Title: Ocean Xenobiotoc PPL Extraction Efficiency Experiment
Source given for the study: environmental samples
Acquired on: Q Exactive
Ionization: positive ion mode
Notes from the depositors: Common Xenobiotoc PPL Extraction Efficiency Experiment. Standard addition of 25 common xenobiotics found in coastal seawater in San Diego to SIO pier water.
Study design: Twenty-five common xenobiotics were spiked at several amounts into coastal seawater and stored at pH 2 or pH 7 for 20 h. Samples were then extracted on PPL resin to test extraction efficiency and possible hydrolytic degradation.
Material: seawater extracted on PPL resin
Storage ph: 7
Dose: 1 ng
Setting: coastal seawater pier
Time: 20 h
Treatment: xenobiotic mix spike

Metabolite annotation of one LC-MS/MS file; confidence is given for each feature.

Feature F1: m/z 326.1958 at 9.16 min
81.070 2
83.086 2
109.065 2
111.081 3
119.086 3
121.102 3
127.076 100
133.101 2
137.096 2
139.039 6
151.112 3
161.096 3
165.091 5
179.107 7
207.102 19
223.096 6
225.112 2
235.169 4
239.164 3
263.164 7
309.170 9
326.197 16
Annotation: Ion formula C17H28NO5+; adduct and structure open. Confidence 0.99.
Peak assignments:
- 326.197 precursor
- 309.170 C17H25O5+ (NH3 lost)
- 263.164 C16H23O3+ (CH5NO2 lost)
- 223.096 C12H15O4+
- 207.102 C12H15O3+
- 179.107 C11H15O2+
- 165.091 C10H13O2+
- 139.039 C7H7O3+
- 127.076 C7H11O2+

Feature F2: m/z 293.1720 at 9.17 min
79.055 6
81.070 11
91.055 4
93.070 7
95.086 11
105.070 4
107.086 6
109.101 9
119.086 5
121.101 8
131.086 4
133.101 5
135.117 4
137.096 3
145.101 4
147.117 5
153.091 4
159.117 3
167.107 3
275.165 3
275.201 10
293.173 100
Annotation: C15H26NaO4+; most likely C15H26O4 as [M+Na]+. No structure assigned. Confidence 0.92.
Peak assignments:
- 293.173 precursor
- 167.107 C10H15O2+
- 159.117 C12H15+
- 153.091 C9H13O2+
- 147.117 C11H15+
- 137.096 C9H13O+
- 135.117 C10H15+
- 131.086 C10H11+
- 119.086 C9H11+
- 109.101 C8H13+
- 107.086 C8H11+
- 105.070 C8H9+
- 95.086 C7H11+
- 93.070 C7H9+
- 91.055 C7H7+
- 81.070 C6H9+
- 79.055 C6H7+

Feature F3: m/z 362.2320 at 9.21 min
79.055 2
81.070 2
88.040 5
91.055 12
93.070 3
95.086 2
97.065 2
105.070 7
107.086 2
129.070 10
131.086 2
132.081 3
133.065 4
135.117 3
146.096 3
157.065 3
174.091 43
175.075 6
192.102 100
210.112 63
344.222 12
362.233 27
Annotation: C21H32NO4+; most likely C21H31NO4 as [M+H]+. No structure assigned. Confidence 0.71.
Peak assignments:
- 362.233 precursor
- 344.222 C21H30NO3+ (H2O lost)
- 210.112 C11H16NO3+
- 192.102 C11H14NO2+
- 175.075 C11H11O2+
- 174.091 C11H12NO+
- 129.070 C10H9+
- 105.070 C8H9+
- 91.055 C7H7+
- 88.040 C3H6NO2+

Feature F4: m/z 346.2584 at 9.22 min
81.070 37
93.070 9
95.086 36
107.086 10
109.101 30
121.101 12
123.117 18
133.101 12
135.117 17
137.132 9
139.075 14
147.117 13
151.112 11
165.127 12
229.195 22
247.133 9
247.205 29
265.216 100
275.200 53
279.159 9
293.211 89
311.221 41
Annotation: C18H36NO5+; most likely C18H32O5 as [M+NH4]+. No structure assigned. Confidence 0.98.
Peak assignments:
- 293.211 C18H29O3+ (2 H2O + NH3 lost)
- 275.200 C18H27O2+ (H9NO3 lost)
- 265.216 C17H29O2+ (CH7NO3 lost)
- 247.205 C17H27O+ (CH9NO4 lost)
- 229.195 C17H25+
- 165.127 C11H17O+
- 151.112 C10H15O+
- 147.117 C11H15+
- 139.075 C8H11O2+
- 137.132 C10H17+
- 135.117 C10H15+
- 123.117 C9H15+
- 109.101 C8H13+
- 107.086 C8H11+
- 95.086 C7H11+
- 93.070 C7H9+
- 81.070 C6H9+

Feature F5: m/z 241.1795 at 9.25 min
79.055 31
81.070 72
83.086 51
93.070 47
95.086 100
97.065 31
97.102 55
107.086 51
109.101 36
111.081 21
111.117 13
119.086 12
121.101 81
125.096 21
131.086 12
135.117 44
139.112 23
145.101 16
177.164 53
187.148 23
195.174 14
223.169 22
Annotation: Ion formula C14H25O3+; adduct and structure open. Confidence 1.00.
Peak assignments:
- 223.169 C14H23O2+ (H2O lost)
- 195.174 C13H23O+ (CH2O2 lost)
- 187.148 C14H19+ (3 H2O lost)
- 177.164 C13H21+ (CH2O2 + H2O lost)
- 139.112 C9H15O+
- 135.117 C10H15+
- 131.086 C10H11+
- 125.096 C8H13O+
- 119.086 C9H11+
- 111.117 C8H15+
- 111.081 C7H11O+
- 109.101 C8H13+
- 107.086 C8H11+
- 97.102 C7H13+
- 97.065 C6H9O+
- 95.086 C7H11+
- 93.070 C7H9+
- 83.086 C6H11+
- 81.070 C6H9+
- 79.055 C6H7+

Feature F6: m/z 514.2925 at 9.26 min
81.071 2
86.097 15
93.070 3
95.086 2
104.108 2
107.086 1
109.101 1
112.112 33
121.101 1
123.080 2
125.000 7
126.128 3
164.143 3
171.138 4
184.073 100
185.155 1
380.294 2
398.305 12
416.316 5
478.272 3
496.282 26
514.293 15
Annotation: Lipid: LPC 18:5 (C26H44NO7P, [M+H]+).
Peak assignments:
- 514.293 precursor
- 496.282 C26H43NO6P+ (H2O lost)
- 416.316 C26H42NO3+ (H3PO4 lost)
- 184.073 C5H15NO4P+
- 171.138 C10H19O2+
- 125.000 C2H6O4P+
- 112.112 C7H14N+
- 86.097 C5H12N+

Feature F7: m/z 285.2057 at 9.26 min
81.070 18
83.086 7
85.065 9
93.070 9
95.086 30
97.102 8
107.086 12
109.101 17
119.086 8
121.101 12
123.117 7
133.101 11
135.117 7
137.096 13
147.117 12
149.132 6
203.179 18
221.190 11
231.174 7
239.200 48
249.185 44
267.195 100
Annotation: Ion formula C16H29O4+; adduct and structure open. Confidence 1.00.
Peak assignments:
- 267.195 C16H27O3+ (H2O lost)
- 249.185 C16H25O2+ (2 H2O lost)
- 239.200 C15H27O2+ (CH2O2 lost)
- 231.174 C16H23O+ (3 H2O lost)
- 221.190 C15H25O+ (CH2O2 + H2O lost)
- 203.179 C15H23+ (CH6O4 lost)
- 149.132 C11H17+
- 147.117 C11H15+
- 137.096 C9H13O+
- 135.117 C10H15+
- 123.117 C9H15+
- 119.086 C9H11+
- 109.101 C8H13+
- 107.086 C8H11+
- 97.102 C7H13+
- 95.086 C7H11+
- 93.070 C7H9+
- 85.065 C5H9O+
- 83.086 C6H11+
- 81.070 C6H9+

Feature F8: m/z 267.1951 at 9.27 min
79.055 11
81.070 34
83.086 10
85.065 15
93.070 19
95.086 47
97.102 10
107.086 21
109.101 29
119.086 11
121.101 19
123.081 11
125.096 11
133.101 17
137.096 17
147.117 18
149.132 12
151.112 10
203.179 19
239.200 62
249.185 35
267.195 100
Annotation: Level 3: related to the [M+H]+ ion of 1-methyl-4-(6-methylhept-5-en-2-yl)-2,3-dioxabicyclo[2.2.2]oct-5-ene, CC(C)=CCCC(C)C12C=CC(C)(CC1)OO2, with +CH2O (+30.0106 Da). So [M+H]+ of C16H26O3. The scaffold is a hypothesis. May be an in-source fragment of F7.
Peak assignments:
- 267.195 precursor
- 249.185 C16H25O2+ (H2O lost)
- 203.179 C15H23+ (CH2O2 + H2O lost)
- 151.112 C10H15O+
- 149.132 C11H17+
- 147.117 C11H15+
- 137.096 C9H13O+
- 125.096 C8H13O+
- 119.086 C9H11+
- 109.101 C8H13+
- 107.086 C8H11+
- 97.102 C7H13+
- 95.086 C7H11+
- 93.070 C7H9+
- 85.065 C5H9O+
- 83.086 C6H11+
- 81.070 C6H9+
- 79.055 C6H7+

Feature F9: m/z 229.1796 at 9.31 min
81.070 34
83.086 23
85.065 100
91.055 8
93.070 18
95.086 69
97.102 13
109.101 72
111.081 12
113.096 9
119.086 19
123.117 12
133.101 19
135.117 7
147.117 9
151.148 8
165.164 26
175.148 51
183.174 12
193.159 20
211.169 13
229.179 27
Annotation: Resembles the [M+H]+ spectrum of 3-hydroxylauric acid (CCCCCCCCCC(O)CC(=O)O, m/z 217.1798); the precursor differs by +C. Likely C13H24O3, observed as [M+H]+. The link is tentative.
Peak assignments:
- 229.179 precursor
- 211.169 C13H23O2+ (H2O lost)
- 193.159 C13H21O+ (2 H2O lost)
- 175.148 C13H19+ (3 H2O lost)
- 151.148 C11H19+ (C2H6O3 lost)
- 147.117 C11H15+ (C2H10O3 lost)
- 135.117 C10H15+ (C3H10O3 lost)
- 123.117 C9H15+
- 119.086 C9H11+
- 111.081 C7H11O+
- 109.101 C8H13+
- 97.102 C7H13+
- 95.086 C7H11+
- 93.070 C7H9+
- 91.055 C7H7+
- 85.065 C5H9O+
- 83.086 C6H11+
- 81.070 C6H9+

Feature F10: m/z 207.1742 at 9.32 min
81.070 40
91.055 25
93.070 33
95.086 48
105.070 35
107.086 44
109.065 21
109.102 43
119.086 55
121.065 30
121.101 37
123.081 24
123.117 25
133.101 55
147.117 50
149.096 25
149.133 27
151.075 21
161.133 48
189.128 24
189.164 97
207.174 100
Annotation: Ion formula C14H23O+; adduct and structure open. Confidence 1.00.
Peak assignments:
- 207.174 precursor
- 189.164 C14H21+ (H2O lost)
- 161.133 C12H17+ (C2H6O lost)
- 149.133 C11H17+ (C3H6O lost)
- 149.096 C10H13O+ (C4H10 lost)
- 147.117 C11H15+ (C3H8O lost)
- 123.117 C9H15+ (C5H8O lost)
- 121.065 C8H9O+ (C6H14 lost)
- 119.086 C9H11+ (C5H12O lost)
- 109.102 C8H13+ (C6H10O lost)
- 109.065 C7H9O+ (C7H14 lost)
- 107.086 C8H11+
- 105.070 C8H9+
- 95.086 C7H11+
- 93.070 C7H9+
- 91.055 C7H7+
- 81.070 C6H9+

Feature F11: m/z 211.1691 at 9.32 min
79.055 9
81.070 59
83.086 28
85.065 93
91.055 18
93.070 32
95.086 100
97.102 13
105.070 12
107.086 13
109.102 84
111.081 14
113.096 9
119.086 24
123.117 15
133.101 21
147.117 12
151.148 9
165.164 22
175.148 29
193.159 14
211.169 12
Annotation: Ion formula C13H23O2+; adduct and structure open. Confidence 1.00.
Peak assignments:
- 211.169 precursor
- 193.159 C13H21O+ (H2O lost)
- 175.148 C13H19+ (2 H2O lost)
- 165.164 C12H21+ (CH2O2 lost)
- 151.148 C11H19+ (C2H4O2 lost)
- 147.117 C11H15+ (C2H8O2 lost)
- 123.117 C9H15+ (C4H8O2 lost)
- 113.096 C7H13O+ (C6H10O lost)
- 111.081 C7H11O+
- 109.102 C8H13+
- 107.086 C8H11+
- 105.070 C8H9+
- 97.102 C7H13+
- 95.086 C7H11+
- 93.070 C7H9+
- 91.055 C7H7+
- 85.065 C5H9O+
- 83.086 C6H11+
- 81.070 C6H9+
- 79.055 C6H7+

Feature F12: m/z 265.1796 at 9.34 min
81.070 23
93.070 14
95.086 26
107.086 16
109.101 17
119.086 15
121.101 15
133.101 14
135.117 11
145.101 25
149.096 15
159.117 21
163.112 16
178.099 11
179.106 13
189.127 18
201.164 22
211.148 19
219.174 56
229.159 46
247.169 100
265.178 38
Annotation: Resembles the [M+H]+ spectrum of Damsin (C=C1C(=O)OC2C1CCC(C)C1CCC(=O)C12C, m/z 249.1485); the precursor differs by +CH4. Ion C16H25O3+, neutral C16H24O3. Treat the relationship as a lead only.
Peak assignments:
- 265.178 precursor
- 247.169 C16H23O2+ (H2O lost)
- 229.159 C16H21O+ (2 H2O lost)
- 219.174 C15H23O+ (CH2O2 lost)
- 211.148 C16H19+ (3 H2O lost)
- 201.164 C15H21+ (CH2O2 + H2O lost)
- 189.127 C13H17O+ (C3H8O2 lost)
- 163.112 C11H15O+
- 159.117 C12H15+
- 149.096 C10H13O+
- 135.117 C10H15+
- 119.086 C9H11+
- 109.101 C8H13+
- 107.086 C8H11+
- 95.086 C7H11+
- 93.070 C7H9+
- 81.070 C6H9+

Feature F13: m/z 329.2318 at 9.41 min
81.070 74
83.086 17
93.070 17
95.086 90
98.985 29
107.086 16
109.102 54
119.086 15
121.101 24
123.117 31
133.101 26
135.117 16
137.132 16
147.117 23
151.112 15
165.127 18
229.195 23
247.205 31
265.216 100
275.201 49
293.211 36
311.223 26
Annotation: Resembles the [M+H]+ spectrum of a known compound (O=C(O)CCCCCCCCCCC(=O)CCCCC(=O)O, m/z 315.2166); the precursor differs by +CH2. So [M+H]+ of C18H32O5. Likely change: one more CH2 (methylated form or homolog). The link is tentative.
Peak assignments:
- 311.223 C18H31O4+ (H2O lost)
- 293.211 C18H29O3+ (2 H2O lost)
- 275.201 C18H27O2+ (3 H2O lost)
- 265.216 C17H29O2+ (CH2O2 + H2O lost)
- 247.205 C17H27O+ (CH6O4 lost)
- 229.195 C17H25+
- 165.127 C11H17O+
- 151.112 C10H15O+
- 147.117 C11H15+
- 137.132 C10H17+
- 135.117 C10H15+
- 123.117 C9H15+
- 119.086 C9H11+
- 109.102 C8H13+
- 107.086 C8H11+
- 95.086 C7H11+
- 93.070 C7H9+
- 83.086 C6H11+
- 81.070 C6H9+

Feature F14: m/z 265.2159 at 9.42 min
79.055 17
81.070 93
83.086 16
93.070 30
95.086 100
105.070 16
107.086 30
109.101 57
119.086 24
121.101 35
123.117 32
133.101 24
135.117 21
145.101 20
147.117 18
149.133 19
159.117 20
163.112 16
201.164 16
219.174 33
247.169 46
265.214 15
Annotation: Ion formula C17H29O2+; adduct and structure open. Likely class: Fatty Acyls. Confidence 1.00.
Peak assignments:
- 265.214 precursor
- 219.174 C15H23O+ (C2H6O lost)
- 201.164 C15H21+ (C2H8O2 lost)
- 163.112 C11H15O+
- 149.133 C11H17+
- 147.117 C11H15+
- 135.117 C10H15+
- 123.117 C9H15+
- 119.086 C9H11+
- 109.101 C8H13+
- 107.086 C8H11+
- 105.070 C8H9+
- 95.086 C7H11+
- 93.070 C7H9+
- 83.086 C6H11+
- 81.070 C6H9+
- 79.055 C6H7+

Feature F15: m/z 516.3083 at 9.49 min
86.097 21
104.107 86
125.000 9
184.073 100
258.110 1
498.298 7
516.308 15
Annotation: [M+H]+ of LPC 18:4, C26H46NO7P (rule-based lipid annotation).
Peak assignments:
- 516.308 precursor
- 498.298 C26H45NO6P+ (H2O lost)
- 184.073 C5H15NO4P+
- 125.000 C2H6O4P+
- 104.107 C5H14NO+
- 86.097 C5H12N+

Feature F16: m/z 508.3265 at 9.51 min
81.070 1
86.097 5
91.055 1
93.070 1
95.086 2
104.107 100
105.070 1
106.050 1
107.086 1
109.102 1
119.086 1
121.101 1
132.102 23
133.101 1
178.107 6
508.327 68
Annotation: Ion formula C28H46NO7+; adduct and structure open. Confidence 0.93.
Peak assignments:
- 508.327 precursor
- 178.107 C7H16NO4+
- 132.102 C6H14NO2+
- 104.107 C5H14NO+
- 86.097 C5H12N+

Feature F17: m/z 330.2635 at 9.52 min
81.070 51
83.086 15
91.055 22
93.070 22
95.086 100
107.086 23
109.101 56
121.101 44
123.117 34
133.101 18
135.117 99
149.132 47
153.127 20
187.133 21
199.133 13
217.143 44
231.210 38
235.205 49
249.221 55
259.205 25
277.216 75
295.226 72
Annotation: C18H36NO4+; most likely C18H32O4 as [M+NH4]+. No structure assigned. Confidence 0.99.
Peak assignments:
- 277.216 C18H29O2+ (2 H2O + NH3 lost)
- 259.205 C18H27O+ (H9NO3 lost)
- 249.221 C17H29O+ (CH7NO3 lost)
- 235.205 C16H27O+ (C2H9NO3 lost)
- 231.210 C17H27+ (CH9NO4 lost)
- 217.143 C11H21O4+
- 199.133 C11H19O3+
- 187.133 C10H19O3+
- 153.127 C10H17O+
- 149.132 C11H17+
- 135.117 C10H15+
- 123.117 C9H15+
- 109.101 C8H13+
- 107.086 C8H11+
- 95.086 C7H11+
- 93.070 C7H9+
- 91.055 C7H7+
- 83.086 C6H11+
- 81.070 C6H9+

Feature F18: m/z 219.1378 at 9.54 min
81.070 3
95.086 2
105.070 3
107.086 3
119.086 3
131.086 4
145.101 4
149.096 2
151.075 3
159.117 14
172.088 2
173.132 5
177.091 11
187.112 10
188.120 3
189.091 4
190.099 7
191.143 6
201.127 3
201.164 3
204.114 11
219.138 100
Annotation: Ion formula C14H19O2+; adduct and structure open. Confidence 1.00.
Peak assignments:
- 219.138 precursor
- 204.114 C13H16O2+•
- 201.127 C14H17O+ (H2O lost)
- 191.143 C13H19O+ (CO lost)
- 190.099 C12H14O2+•
- 189.091 C12H13O2+ (C2H6 lost)
- 188.120 C13H16O+•
- 187.112 C13H15O+ (CH4O lost)
- 177.091 C11H13O2+ (C3H6 lost)
- 173.132 C13H17+ (CH2O2 lost)
- 172.088 C12H12O+•
- 159.117 C12H15+ (C2H4O2 lost)
- 151.075 C9H11O2+ (C5H8 lost)
- 149.096 C10H13O+ (C4H6O lost)
- 131.086 C10H11+ (C4H8O2 lost)
- 119.086 C9H11+
- 107.086 C8H11+
- 105.070 C8H9+
- 95.086 C7H11+
- 81.070 C6H9+

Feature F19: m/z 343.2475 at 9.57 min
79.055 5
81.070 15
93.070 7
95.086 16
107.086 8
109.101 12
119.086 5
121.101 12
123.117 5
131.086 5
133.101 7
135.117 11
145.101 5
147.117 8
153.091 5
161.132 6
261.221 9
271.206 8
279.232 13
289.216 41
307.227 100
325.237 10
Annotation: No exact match. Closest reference: 8-hydroxy-8-(3-octyloxiran-2-yl)octanoic acid, CCCCCCCCC1OC1C(O)CCCCCCC(=O)O ([M+H]+ 315.2530), shifted by +27.9949 (+CO). Ion C19H35O5+, neutral C19H34O5. The link is tentative.
Peak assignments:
- 307.227 C19H31O3+ (2 H2O lost)
- 289.216 C19H29O2+ (3 H2O lost)
- 279.232 C18H31O2+ (CH2O2 + H2O lost)
- 271.206 C19H27O+ (H8O4 lost)
- 261.221 C18H29O+ (CH6O4 lost)
- 161.132 C12H17+
- 147.117 C11H15+
- 135.117 C10H15+
- 131.086 C10H11+
- 123.117 C9H15+
- 119.086 C9H11+
- 109.101 C8H13+
- 107.086 C8H11+
- 95.086 C7H11+
- 93.070 C7H9+
- 81.070 C6H9+
- 79.055 C6H7+

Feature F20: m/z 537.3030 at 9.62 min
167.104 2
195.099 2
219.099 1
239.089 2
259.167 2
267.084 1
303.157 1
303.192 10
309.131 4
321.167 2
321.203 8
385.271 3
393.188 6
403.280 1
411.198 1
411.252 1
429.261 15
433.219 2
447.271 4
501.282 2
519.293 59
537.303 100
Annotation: C27H46NaO9+; most likely C27H46O9 as [M+Na]+. No structure assigned. Confidence 0.99.
Peak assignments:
- 537.303 precursor
- 519.293 C27H44NaO8+ (H2O lost)
- 429.261 C24H38NaO5+
- 393.188 C19H30NaO7+
- 385.271 C23H38NaO3+
- 309.131 C14H22NaO6+

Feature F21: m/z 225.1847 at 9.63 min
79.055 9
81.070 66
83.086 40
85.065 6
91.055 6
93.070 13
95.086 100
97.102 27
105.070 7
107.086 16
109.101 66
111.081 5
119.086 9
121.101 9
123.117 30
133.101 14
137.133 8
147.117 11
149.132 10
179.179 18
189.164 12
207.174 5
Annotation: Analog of FA 20:2; mass difference -84.0939, -C6H12. Ion C14H25O2+, neutral C14H24O2. Likely change: C6H12 fewer (shorter chain).
Peak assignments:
- 207.174 C14H23O+ (H2O lost)
- 189.164 C14H21+ (2 H2O lost)
- 149.132 C11H17+ (C3H8O2 lost)
- 147.117 C11H15+ (C3H10O2 lost)
- 137.133 C10H17+ (C4H8O2 lost)
- 123.117 C9H15+
- 119.086 C9H11+
- 111.081 C7H11O+
- 109.101 C8H13+
- 107.086 C8H11+
- 105.070 C8H9+
- 97.102 C7H13+
- 95.086 C7H11+
- 93.070 C7H9+
- 91.055 C7H7+
- 85.065 C5H9O+
- 83.086 C6H11+
- 81.070 C6H9+
- 79.055 C6H7+

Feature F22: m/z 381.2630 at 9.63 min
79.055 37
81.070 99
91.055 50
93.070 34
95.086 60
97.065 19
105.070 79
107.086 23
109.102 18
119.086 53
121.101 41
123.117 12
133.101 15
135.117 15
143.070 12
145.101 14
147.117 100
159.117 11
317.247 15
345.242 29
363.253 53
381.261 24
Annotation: C22H37O5+; most likely C22H36O5 as [M+H]+. No structure assigned. Confidence 0.77.
Peak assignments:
- 381.261 precursor
- 363.253 C22H35O4+ (H2O lost)
- 345.242 C22H33O3+ (2 H2O lost)
- 317.247 C21H33O2+ (CH2O2 + H2O lost)
- 159.117 C12H15+
- 147.117 C11H15+
- 143.070 C7H11O3+
- 135.117 C10H15+
- 123.117 C9H15+
- 119.086 C9H11+
- 109.102 C8H13+
- 107.086 C8H11+
- 105.070 C8H9+
- 97.065 C6H9O+
- 95.086 C7H11+
- 93.070 C7H9+
- 91.055 C7H7+
- 81.070 C6H9+
- 79.055 C6H7+

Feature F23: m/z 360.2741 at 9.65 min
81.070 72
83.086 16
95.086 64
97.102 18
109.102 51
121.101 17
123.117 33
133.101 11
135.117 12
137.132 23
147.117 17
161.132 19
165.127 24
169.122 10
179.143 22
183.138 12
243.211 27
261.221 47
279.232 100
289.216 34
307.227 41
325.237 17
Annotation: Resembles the [M+NH4]+ spectrum of bempedoic acid (CC(C)(CCCCCC(O)CCCCCC(C)(C)C(=O)O)C(=O)O, m/z 362.2901); the precursor differs by -H2. So [M+NH4]+ of C19H34O5. The formula is firmer than the structure.
Peak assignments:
- 325.237 C19H33O4+ (H2O + NH3 lost)
- 307.227 C19H31O3+ (2 H2O + NH3 lost)
- 289.216 C19H29O2+ (H9NO3 lost)
- 279.232 C18H31O2+ (CH7NO3 lost)
- 261.221 C18H29O+ (CH9NO4 lost)
- 243.211 C18H27+
- 179.143 C12H19O+
- 165.127 C11H17O+
- 161.132 C12H17+
- 147.117 C11H15+
- 137.132 C10H17+
- 135.117 C10H15+
- 123.117 C9H15+
- 109.102 C8H13+
- 97.102 C7H13+
- 95.086 C7H11+
- 83.086 C6H11+
- 81.070 C6H9+

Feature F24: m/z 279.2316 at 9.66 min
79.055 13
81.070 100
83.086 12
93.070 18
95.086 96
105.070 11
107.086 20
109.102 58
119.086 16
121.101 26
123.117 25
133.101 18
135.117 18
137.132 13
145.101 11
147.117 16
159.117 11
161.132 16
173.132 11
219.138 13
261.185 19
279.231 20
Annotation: Ion formula C18H31O2+; adduct and structure open. Likely class: Fatty Acyls. Confidence 1.00. May be an in-source fragment of F23.
Peak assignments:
- 279.231 precursor
- 161.132 C12H17+
- 147.117 C11H15+
- 137.132 C10H17+
- 135.117 C10H15+
- 123.117 C9H15+
- 119.086 C9H11+
- 109.102 C8H13+
- 107.086 C8H11+
- 105.070 C8H9+
- 95.086 C7H11+
- 93.070 C7H9+
- 83.086 C6H11+
- 81.070 C6H9+
- 79.055 C6H7+

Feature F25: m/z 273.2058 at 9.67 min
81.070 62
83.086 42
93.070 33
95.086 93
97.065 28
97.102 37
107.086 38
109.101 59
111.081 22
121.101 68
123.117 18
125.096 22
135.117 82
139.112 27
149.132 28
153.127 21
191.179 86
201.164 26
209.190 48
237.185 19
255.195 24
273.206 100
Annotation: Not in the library, but it fragments like Brassylic acid (O=C(O)CCCCCCCCCCCC(=O)O) offset by +28.0313 = +C2H4. Likely C15H28O4, observed as [M+H]+. Reads as C2H4 more (chain two carbons longer, or two methyls). The link is tentative.
Peak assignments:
- 273.206 precursor
- 255.195 C15H27O3+ (H2O lost)
- 237.185 C15H25O2+ (2 H2O lost)
- 209.190 C14H25O+ (CH2O2 + H2O lost)
- 201.164 C15H21+ (H8O4 lost)
- 191.179 C14H23+ (CH6O4 lost)
- 153.127 C10H17O+
- 149.132 C11H17+
- 139.112 C9H15O+
- 135.117 C10H15+
- 125.096 C8H13O+
- 123.117 C9H15+
- 111.081 C7H11O+
- 109.101 C8H13+
- 107.086 C8H11+
- 97.102 C7H13+
- 97.065 C6H9O+
- 95.086 C7H11+
- 93.070 C7H9+
- 83.086 C6H11+
- 81.070 C6H9+
